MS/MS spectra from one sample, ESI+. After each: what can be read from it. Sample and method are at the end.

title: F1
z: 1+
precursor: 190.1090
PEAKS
picco 67.029: 43 C3H3N2+ (loss of C6H9N3)
picco 80.050: 10 C5H6N+ (loss of C4H6N4)
picco 83.061: 4 C4H7N2+ (loss of C5H5N3)
picco 107.060: 17 C6H7N2+ (loss of C3H5N3)
picco 108.056: 12 C5H6N3+ (loss of C4H6N2)
picco 108.904: 12
picco 110.071: 6 C5H8N3+ (loss of C4H4N2)
picco 122.071: 7 C6H8N3+ (loss of C3H4N2)
picco 124.087: 7 C6H10N3+ (loss of C3H2N2)
picco 132.056: 8 C7H6N3+ (loss of C2H6N2)
picco 148.087: 19 C8H10N3+ (loss of CH2N2)
picco 148.996: 8
picco 149.082: 100 C7H9N4+ (loss of C2H3N)
picco 149.931: 9
picco 150.085: 5
picco 150.090: 7
picco 150.103: 5 C8H12N3+ (loss of CN2)
picco 151.098: 4 C7H11N4+ (loss of C2HN)
picco 167.007: 9
picco 173.082: 19 C9H9N4+ (loss of NH3)
picco 175.098: 5
picco 190.109: 26 C9H12N5+ (precursor)
$$$$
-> Ion formula C9H12N5+; adduct and structure open. Confidence 0.99. Retention 481 s.

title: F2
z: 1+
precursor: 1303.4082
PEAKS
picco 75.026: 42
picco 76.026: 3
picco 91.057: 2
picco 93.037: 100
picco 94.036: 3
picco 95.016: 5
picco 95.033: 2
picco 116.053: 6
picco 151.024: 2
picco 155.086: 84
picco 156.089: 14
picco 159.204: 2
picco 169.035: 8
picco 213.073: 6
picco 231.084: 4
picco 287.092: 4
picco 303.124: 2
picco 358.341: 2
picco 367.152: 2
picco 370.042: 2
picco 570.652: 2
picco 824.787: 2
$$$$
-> Unassigned. Retention 482 s.

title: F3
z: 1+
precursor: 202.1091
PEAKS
picco 68.050: 3
picco 79.029: 5 C4H3N2+ (loss of C6H9N3)
picco 81.045: 3
picco 93.045: 7 C5H5N2+ (loss of C5H7N3)
picco 95.060: 4
picco 119.061: 2
picco 120.056: 20 C6H6N3+ (loss of C4H6N2)
picco 121.059: 2
picco 121.064: 5
picco 122.071: 4
picco 124.087: 4
picco 134.072: 5 C7H8N3+ (loss of C3H4N2)
picco 136.087: 3
picco 161.082: 100 C8H9N4+ (loss of C2H3N)
picco 162.078: 3
picco 162.085: 7
picco 162.091: 3
picco 163.098: 4 C8H11N4+ (loss of C2HN)
picco 175.098: 4
picco 179.093: 14
picco 187.098: 2
picco 202.109: 27 C10H12N5+ (precursor)
$$$$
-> Ion formula C10H12N5+; adduct and structure open. Confidence 0.99. Retention 482 s.

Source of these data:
MS platform: Q Exactive
Study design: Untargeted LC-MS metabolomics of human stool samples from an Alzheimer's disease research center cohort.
Run type: blank
Data set: U19 Stanford ADRC Samples
Repository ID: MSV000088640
